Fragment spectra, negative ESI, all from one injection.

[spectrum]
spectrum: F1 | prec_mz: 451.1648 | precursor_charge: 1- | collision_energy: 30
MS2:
451.165[1.00] <precursor>;
341.104[0.01] <C16H21O6S- (loss of C3H10O4)>;
326.077[0.02];
256.997[0.02] <C6H9O9S- (loss of C13H22O)>;
242.997[0.01] <C9H7O6S->;
241.003[0.06] <C6H9O8S->;
138.970[0.01] <C2H3O5S->;
110.974[0.01]
Result: Ion C19H31O10S-, likely [M-H]- of C19H32O10S; structure open. Retention time: 237 s.

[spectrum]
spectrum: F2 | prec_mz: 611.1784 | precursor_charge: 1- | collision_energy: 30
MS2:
449.146[0.20] <C22H25O10- (loss of C9H6O3)>;
353.087[0.37] <C16H17O9->;
275.093[0.61] <C15H15O5->;
257.081[0.10] <C15H13O4->;
231.103[0.40] <C14H15O3->;
231.067[0.10];
215.072[0.08] <C13H11O3->;
213.091[0.05] <C14H13O2->;
202.066[0.07];
191.056[1.00] <C7H11O6->;
187.076[0.11] <C12H11O2->;
179.035[0.39] <C9H7O4->;
173.045[0.21] <C7H9O5->;
135.045[0.06] <C8H7O2->
Result: Ion C31H31O13-, likely [M-H]- of C31H32O13; structure open. Likely class: Organooxygen compounds. Retention time: 238 s.

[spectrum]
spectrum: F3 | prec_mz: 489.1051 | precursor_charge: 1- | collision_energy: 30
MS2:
489.108[0.18] <precursor>;
409.024[0.13];
329.066[0.83] <C17H13O7- (loss of C6H8O5)>;
314.044[0.51] <C16H10O7-•>;
285.042[0.25];
284.032[1.00] <C15H8O6-•>;
256.040[0.07];
255.030[0.24];
227.034[0.17] <C13H7O4->;
165.020[0.06] <C8H5O4->
Result: The ion is C23H21O12-. Likely class: Flavonoids. Retention time: 240 s.

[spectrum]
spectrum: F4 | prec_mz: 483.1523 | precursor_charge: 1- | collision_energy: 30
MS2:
439.163[0.17];
397.154[0.03];
179.034[0.09] <C9H7O4->;
161.024[1.00] <C9H5O3->;
135.045[0.07] <C8H7O2->;
133.028[0.11]
Result: Ion C22H27O12-, likely [M-H]- of C22H28O12; structure open. Likely class: Cinnamic acids and derivatives. Retention time: 241 s.

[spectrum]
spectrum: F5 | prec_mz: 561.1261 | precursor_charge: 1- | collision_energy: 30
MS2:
517.134[0.08] <C25H25O12- (loss of CO2)>;
365.089[0.18] <C17H17O9- (loss of C9H8O5)>;
353.088[0.25] <C16H17O9->;
191.056[0.40] <C7H11O6->;
179.035[0.39] <C9H7O4->;
161.024[1.00] <C9H5O3->;
151.039[0.05];
135.044[0.16] <C8H7O2->;
133.030[0.13] <C8H5O2->
Result: The ion is C26H25O14-. Retention time: 244 s.

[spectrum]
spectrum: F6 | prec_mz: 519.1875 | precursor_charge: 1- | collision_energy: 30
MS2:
357.155[0.18] <C17H25O8- (loss of C9H6O3)>;
315.056[0.04];
314.044[0.10] <C16H10O7-•>;
201.015[0.05];
183.103[0.10] <C10H15O3->;
173.046[1.00] <C7H9O5->
Result: Ion C26H31O11-, likely [M-H]- of C26H32O11; structure open. Likely class: Organooxygen compounds. Retention time: 248 s.

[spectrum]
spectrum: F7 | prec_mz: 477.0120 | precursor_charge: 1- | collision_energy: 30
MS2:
431.004[0.91] <C17H12NaO10S- (loss of CH2O2)>;
415.979[0.71] <C16H9NaO10S-•>;
351.051[0.15];
336.027[0.23];
329.066[0.72] <C17H13O7- (loss of CHNaO5S)>;
314.043[0.84] <C16H10O7-•>;
313.035[1.00] <C16H9O7- (loss of C2H5NaO5S)>
Result: The ion is C18H14NaO12S-. Likely class: Flavonoids. Another ion of the same compound would help confirm this. Retention time: 252 s.

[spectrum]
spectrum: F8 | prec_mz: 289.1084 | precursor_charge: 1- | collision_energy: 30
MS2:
259.062[0.25];
245.081[0.27] <C14H13O4- (loss of C2H4O)>;
217.051[0.27] <C12H9O4- (loss of C4H8O)>;
215.070[0.51] <C13H11O3- (loss of C3H6O2)>;
201.055[0.35] <C12H9O3- (loss of C4H8O2)>;
200.049[0.30];
187.075[0.35];
187.039[0.74];
186.068[1.00] <C12H10O2-•>;
173.059[0.41];
172.052[0.53] <C11H8O2-•>;
171.045[0.18] <C11H7O2- (loss of C5H10O3)>;
159.045[0.46] <C10H7O2- (loss of C6H10O3)>;
158.040[0.11]
Result: The ion is C16H17O5-. Retention time: 254 s.

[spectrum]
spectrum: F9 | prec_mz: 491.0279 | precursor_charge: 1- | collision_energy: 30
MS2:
445.023[0.31];
429.999[0.14];
343.083[1.00] <C18H15O7- (loss of CHNaO5S)>;
328.060[0.68] <C17H12O7-•>;
327.814[0.05];
325.071[0.37];
313.036[0.10];
177.019[0.13] <C9H5O4->
Result: The ion is C19H16NaO12S-. Another ion of the same compound would help confirm this. Retention time: 262 s.

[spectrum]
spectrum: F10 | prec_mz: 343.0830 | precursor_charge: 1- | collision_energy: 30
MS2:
313.035[1.00] <C16H9O7- (loss of C2H6)>;
298.015[0.18];
270.016[0.15];
269.046[0.11] <C15H9O5- (loss of C3H6O2)>;
242.023[0.16];
136.846[0.14]
Result: The ion is C18H15O7-. Retention time: 263 s.

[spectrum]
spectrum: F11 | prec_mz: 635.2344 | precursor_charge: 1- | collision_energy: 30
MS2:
591.245[0.76] <C30H39O12- (loss of CO2)>;
161.025[1.00] <C9H5O3->;
135.045[0.18] <C8H7O2->;
133.029[0.13] <C8H5O2->
Result: Ion C31H39O14-, likely [M-H]- of C31H40O14; structure open. Retention time: 276 s.

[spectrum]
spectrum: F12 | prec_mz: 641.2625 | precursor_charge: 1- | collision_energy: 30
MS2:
609.235[0.80] <C34H33N4O7- (loss of CH4O)>;
565.245[1.00] <C33H33N4O5- (loss of C2H4O3)>;
285.127[0.71] <C21H17O->;
152.068[0.20] <C3H10N3O4->
Result: Ion C35H37N4O8-, likely [M-H]- of C35H38N4O8; structure open. Likely class: Tetrapyrroles and derivatives. Retention time: 286 s.
Candidates for C35H38N4O8 [M-H]-, with the chance of each: Ep-PxB-6, C=CC1=C(C)C(=Cc2[nH]c(C3c4[nH]c(Cc5[nH]c(C=O)c(C)c5CCO)c(C)c4C(=O)C3C(=O)OC)c(CCC(=O)O)c2C)NC1=O 30%; C=CC1=C(C)C(Cc2[nH]c(C3c4[nH]c(Cc5[nH]c(C=O)c(C=O)c5CC)c(C)c4C(=O)C3C(=O)OC)c(CCC(=O)O)c2C)NC1=O (in silico) 4%; other 66%

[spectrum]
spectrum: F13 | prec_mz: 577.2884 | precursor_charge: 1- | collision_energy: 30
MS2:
531.283[1.00] <C26H43O11- (loss of CH2O2)>;
358.740[0.32];
204.163[0.26];
167.184[0.34];
131.034[0.44] <C5H7O4->
Result: The ion is C27H45O13-. Retention time: 289 s.

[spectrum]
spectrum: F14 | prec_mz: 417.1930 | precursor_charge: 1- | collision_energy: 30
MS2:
373.166[0.54] <C21H25O6- (loss of C2H4O)>;
341.140[1.00] <C20H21O5- (loss of C3H8O2)>;
201.055[0.43] <C12H9O3->;
185.060[0.22] <C12H9O2->
Result: The ion is C23H29O7-. Retention time: 297 s.

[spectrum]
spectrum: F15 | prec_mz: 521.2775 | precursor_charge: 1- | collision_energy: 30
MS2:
521.275[0.44] <precursor>;
447.238[0.47] <C25H35O7- (loss of C3H6O2)>;
429.229[1.00] <C25H33O6- (loss of C3H8O3)>;
285.209[0.09];
179.035[0.15] <C9H7O4->;
161.024[0.89] <C9H5O3->;
135.045[0.15] <C8H7O2->;
134.038[0.06];
133.031[0.04]
Result: The ion is C28H41O9-. Retention time: 315 s.

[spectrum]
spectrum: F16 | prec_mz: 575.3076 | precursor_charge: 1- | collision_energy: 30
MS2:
505.280[0.04];
293.757[0.03];
293.212[1.00] <C18H29O3->;
275.203[0.10];
253.093[0.27] <C9H17O8->;
224.148[0.04];
195.140[0.07]
Result: The ion is C28H47O12-. Likely class: Fatty Acyls. Retention time: 324 s.

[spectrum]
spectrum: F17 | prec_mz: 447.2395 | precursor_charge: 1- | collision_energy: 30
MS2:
429.230[0.07] <C25H33O6- (loss of H2O)>;
285.209[0.23];
179.036[0.08];
161.023[1.00] <C9H5O3->;
135.046[0.10];
133.029[0.07] <C8H5O2->
Result: The ion is C25H35O7-. Retention time: 335 s.

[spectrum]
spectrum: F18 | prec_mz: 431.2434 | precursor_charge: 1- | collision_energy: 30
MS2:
352.756[0.04];
285.208[0.17] <C16H29O4- (loss of C9H6O2)>;
267.201[0.07];
163.039[0.37];
145.029[1.00] <C9H5O2->;
119.050[0.22] <C8H7O->
Result: Ion C25H35O6-, likely [M-H]- of C25H36O6; structure open. Retention time: 345 s.

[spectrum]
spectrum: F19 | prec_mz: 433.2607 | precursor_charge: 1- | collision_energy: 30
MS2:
163.040[0.26] <C9H7O3->;
145.029[1.00] <C9H5O2->;
135.024[0.04];
119.047[0.09];
117.033[0.07]
Result: Ion C25H37O6-, likely [M-H]- of C25H38O6; structure open. Retention time: 348 s.
Candidates for C25H38O6 [M-H]-, with the chance of each: O=C(O)CCCCCCCC(O)CCCCCCCOC(=O)C=Cc1ccc(O)cc1 (in silico) 4%; O=C(O)CCCCCCCCC(O)CCCCCCOC(=O)C=Cc1ccc(O)cc1 (in silico) 4%; O=C(O)CCCCCCCCC(CCCCCCO)OC(=O)C=Cc1ccc(O)cc1 (in silico) 3%; other 89%

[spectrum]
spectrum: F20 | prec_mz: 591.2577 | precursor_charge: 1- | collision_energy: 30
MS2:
315.049[0.44] <C9H16O10P->;
275.203[0.40] <C18H27O2->;
241.012[0.40] <C6H10O8P->;
223.002[0.40] <C6H8O7P->;
152.996[1.00] <C3H6O5P->
Result: Lipid: LPI 18:4 (C27H45O12P, [M-H]-). The chain is known only by its carbons and double bonds. Retention time: 362 s.

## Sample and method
Organism: Ipomoea batatas
Acquired on: Shimadzu LCMS-9030
Material: leaves
Strain: Atacama
Method: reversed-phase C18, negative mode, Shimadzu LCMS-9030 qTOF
Extract: 80% methanol
Sample metadata: sample source: leaves Biological Replication
Project: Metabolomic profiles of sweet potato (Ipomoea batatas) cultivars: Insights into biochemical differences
